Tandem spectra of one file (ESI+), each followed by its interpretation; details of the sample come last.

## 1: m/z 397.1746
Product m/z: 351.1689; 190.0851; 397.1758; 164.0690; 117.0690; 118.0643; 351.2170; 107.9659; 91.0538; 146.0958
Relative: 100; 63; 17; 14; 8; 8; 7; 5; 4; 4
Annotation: C22H24N2O5, [M+H]+: Benazeprilat or an isomer (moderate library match). O=C(O)CN1C(=O)C(NC(CCc2ccccc2)C(=O)O)CCc2ccccc21. Observed at 700 s.
Assigned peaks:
  91.0538: C7H7+
  117.0690: C9H9+
  118.0643: C8H8N+
  146.0958: C10H12N+
  164.0690: C9H10NO2+
  190.0851: C11H12NO2+
  351.1689: C21H23N2O3+ loss of CH2O2
  397.1758: precursor

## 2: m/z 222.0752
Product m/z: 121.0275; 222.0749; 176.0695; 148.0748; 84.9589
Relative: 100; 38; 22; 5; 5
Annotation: Likely formula C11H11NO4 ([M+H]+, ion C11H12NO4+). (p = 0.98). Observed at 700 s.
Assigned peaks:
  121.0275: C7H5O2+ loss of C4H7NO2
  148.0748: C9H10NO+ loss of C2H2O3
  176.0695: C10H10NO2+ loss of CH2O2
  222.0749: precursor
Structure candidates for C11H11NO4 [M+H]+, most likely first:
  39% Vulnibactin 2, CC1OC(c2ccccc2O)=NC1C(=O)O
  23% CC1(C(=O)O)COC(c2ccccc2O)=N1
  38% other

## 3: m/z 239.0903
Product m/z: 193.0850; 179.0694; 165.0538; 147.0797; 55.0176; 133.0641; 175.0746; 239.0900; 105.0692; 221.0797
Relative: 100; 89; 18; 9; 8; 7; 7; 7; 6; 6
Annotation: Level 3: related to the [M+H]+ ion of 7,8-dihydroxy-3,5,7-trimethyl-8H-isochromen-6-one, CC1=CC2=C(C)C(=O)C(C)(O)C(O)C2=CO1, with +O (+15.9949 Da). Likely C12H14O5, observed as [M+H]+. The scaffold is a hypothesis. Observed at 702 s.
Assigned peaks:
  55.0176: C3H3O+ loss of C9H12O4
  105.0692: C8H9+ loss of C4H6O5
  133.0641: C9H9O+ loss of C3H6O4
  147.0797: C10H11O+ loss of C2H4O4
  175.0746: C11H11O2+ loss of CH2O2 + H2O
  179.0694: C10H11O3+ loss of C2H4O2
  193.0850: C11H13O3+ loss of CH2O2
  221.0797: C12H13O4+ loss of H2O
  239.0900: precursor

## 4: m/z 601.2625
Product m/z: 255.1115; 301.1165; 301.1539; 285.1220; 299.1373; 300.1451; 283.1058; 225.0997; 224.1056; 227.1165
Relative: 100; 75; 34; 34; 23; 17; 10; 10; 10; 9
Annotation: Likely formula C33H36N4O7 ([M+H]+, ion C33H37N4O7+). (p = 0.98). Observed at 707 s.
Assigned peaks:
  224.1056: C15H14NO+
  225.0997: C14H13N2O+
  227.1165: C14H15N2O+
  255.1115: C15H15N2O2+
  283.1058: C16H15N2O3+
  285.1220: C16H17N2O3+
  299.1373: C17H19N2O3+
  300.1451: C17H20N2O3+•
  301.1165: C16H17N2O4+

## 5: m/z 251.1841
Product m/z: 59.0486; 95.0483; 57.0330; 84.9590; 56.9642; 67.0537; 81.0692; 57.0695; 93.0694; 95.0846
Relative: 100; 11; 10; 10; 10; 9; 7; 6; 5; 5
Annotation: Likely formula C12H26O5 ([M+H]+, ion C12H27O5+). Class: Organooxygen compounds. (p = 0.92). Observed at 708 s.
Assigned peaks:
  57.0330: C3H5O+ loss of C9H22O4
  57.0695: C4H9+ loss of C8H18O5
  59.0486: C3H7O+ loss of C9H20O4
  67.0537: C5H7+ loss of C7H20O5
  81.0692: C6H9+ loss of C6H18O5
  93.0694: C7H9+ loss of C5H18O5
  95.0483: C6H7O+ loss of C6H20O4
  95.0846: C7H11+ loss of C5H16O5
Structure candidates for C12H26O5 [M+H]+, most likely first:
  48% Tetrapropylene glycol, CC(O)COC(C)COC(C)COC(C)CO
  5% CC(O)COCC(C)OC(C)COCC(C)O
  4% 1-[2-[2-(2-hydroxypropoxy)propoxy]propoxy]propan-2-ol, CC(O)COCC(C)OCC(C)OCC(C)O
  4% CC(O)COC(C)COCC(C)OCC(C)O
  39% other

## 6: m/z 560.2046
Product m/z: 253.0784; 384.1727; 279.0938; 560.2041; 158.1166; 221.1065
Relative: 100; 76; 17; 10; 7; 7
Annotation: Likely formula C27H33N3O8S ([M+H]+, ion C27H34N3O8S+). (p = 0.99). Observed at 712 s.
Assigned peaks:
  158.1166: C8H16NO2+
  253.0784: C15H13N2S+
  279.0938: C17H15N2S+
  384.1727: C17H26N3O7+ loss of C10H8OS
  560.2041: precursor
Structure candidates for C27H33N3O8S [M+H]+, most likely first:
  22% O=C(O)C1OC(OCCOCCN2CCN(C3=Nc4ccccc4Sc4ccccc43)CC2)C(O)C(O)C1O (in silico)
  3% O=COC1OC(OCCOCCN2CCN(C3=Nc4ccccc4Sc4ccccc43)CC2)C(O)C(O)C1O
  75% other

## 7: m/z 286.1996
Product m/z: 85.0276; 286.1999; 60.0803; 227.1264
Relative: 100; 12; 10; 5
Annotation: Ion formula C15H28NO4+; adduct and structure open. (p = 1.00). Observed at 715 s.
Assigned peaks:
  60.0803: C3H10N+
  85.0276: C4H5O2+
  227.1264: C12H19O4+ loss of C3H9N
  286.1999: precursor

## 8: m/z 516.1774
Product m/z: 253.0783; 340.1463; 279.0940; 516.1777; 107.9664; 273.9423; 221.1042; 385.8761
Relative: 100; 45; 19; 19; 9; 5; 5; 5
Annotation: Likely formula C25H29N3O7S ([M+H]+, ion C25H30N3O7S+). Class: Benzothiazepines. (p = 0.99). Observed at 723 s.
Assigned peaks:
  253.0783: C15H13N2S+
  516.1777: precursor
Structure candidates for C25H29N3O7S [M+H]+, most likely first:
  23% O=C(O)C1OC(OCCN2CCN(C3=Nc4ccccc4Sc4ccccc43)CC2)C(O)C(O)C1O (in silico)
  77% other

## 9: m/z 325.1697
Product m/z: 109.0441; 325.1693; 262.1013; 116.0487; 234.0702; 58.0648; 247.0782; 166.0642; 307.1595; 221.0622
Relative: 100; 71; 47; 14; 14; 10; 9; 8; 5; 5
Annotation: Neutral formula C20H21FN2O ([M+H]+); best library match Citalopram, SMILES c1(C#N)ccc2c(c1)COC2(CCCN(C)C)c1ccc(F)cc1. Observed at 724 s.
Assigned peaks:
  58.0648: C3H8N+ dimethyliminium
  109.0441: C7H6F+ fluorobenzyl
  116.0487: C8H6N+
  262.1013: C18H13FN+ loss of C2H9NO
  325.1693: precursor

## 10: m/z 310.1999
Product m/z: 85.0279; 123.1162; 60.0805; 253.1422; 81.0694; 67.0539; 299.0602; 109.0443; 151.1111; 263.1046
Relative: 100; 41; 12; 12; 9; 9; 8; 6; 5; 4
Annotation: Ion formula C17H28NO4+; adduct and structure open. (p = 0.97). Observed at 726 s.
Assigned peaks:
  60.0805: C3H10N+
  67.0539: C5H7+
  81.0694: C6H9+
  85.0279: C4H5O2+
  123.1162: C9H15+ loss of C8H13NO4
  151.1111: C10H15O+ loss of C7H13NO3
  253.1422: C14H21O4+ loss of C3H7N

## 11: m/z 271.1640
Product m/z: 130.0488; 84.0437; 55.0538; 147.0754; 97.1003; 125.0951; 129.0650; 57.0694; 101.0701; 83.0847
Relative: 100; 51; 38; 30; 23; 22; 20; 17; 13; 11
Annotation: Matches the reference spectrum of FA 8:1 amide of glutamine: C13H22N2O4, ion [M+H]+. The chain is known only by its carbons and double bonds. Observed at 726 s.
Assigned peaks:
  55.0538: C4H7+
  83.0847: C6H11+ loss of C7H12N2O4
  84.0437: C4H6NO+ loss of C9H17NO3
  97.1003: C7H13+ loss of C6H10N2O4
  101.0701: C4H9N2O+ loss of C9H14O3
  125.0951: C8H13O+ loss of C5H10N2O3
  129.0650: C5H9N2O2+ loss of C8H14O2
  130.0488: C5H8NO3+ loss of C8H15NO
  147.0754: C5H11N2O3+ loss of C8H12O

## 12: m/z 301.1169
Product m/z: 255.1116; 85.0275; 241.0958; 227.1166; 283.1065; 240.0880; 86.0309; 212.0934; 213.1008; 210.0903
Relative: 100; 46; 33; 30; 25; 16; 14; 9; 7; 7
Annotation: Likely formula C16H16N2O4 ([M+H]+, ion C16H17N2O4+). (p = 0.72). Observed at 728 s.
Assigned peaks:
  85.0275: C4H5O2+
  210.0903: C14H12NO+ loss of C2H5NO3
  213.1008: C13H13N2O+ loss of C3H4O3
  227.1166: C14H15N2O+ loss of C2H2O3
  240.0880: C14H12N2O2+•
  241.0958: C14H13N2O2+ loss of C2H4O2
  255.1116: C15H15N2O2+ loss of CH2O2
  283.1065: C16H15N2O3+ loss of H2O

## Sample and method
Species: Homo sapiens
Acquired on: Orbitrap Fusion Lumos
Study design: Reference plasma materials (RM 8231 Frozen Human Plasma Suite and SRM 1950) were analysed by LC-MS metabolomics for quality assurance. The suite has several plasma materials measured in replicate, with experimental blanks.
Method: C18 HSS T3, positive mode
Material: plasma (NIST SRM 1950)
Extract: cold ethanol protein precipitation
Dataset: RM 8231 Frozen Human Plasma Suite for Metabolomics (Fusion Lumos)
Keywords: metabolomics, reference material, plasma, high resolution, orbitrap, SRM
